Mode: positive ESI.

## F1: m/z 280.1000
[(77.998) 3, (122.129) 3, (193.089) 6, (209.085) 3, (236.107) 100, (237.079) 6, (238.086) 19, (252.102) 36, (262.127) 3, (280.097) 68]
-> Not annotated. It comes off at 4.4 min.

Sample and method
Organism or sample type: Zea mays
Mass spectrometer: Q-Exactive
Preparation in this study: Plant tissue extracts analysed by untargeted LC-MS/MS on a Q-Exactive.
Run details: treatment: uninoculated control; material: seed; time: time point T2
Title: Corn Time Laps II
Tags: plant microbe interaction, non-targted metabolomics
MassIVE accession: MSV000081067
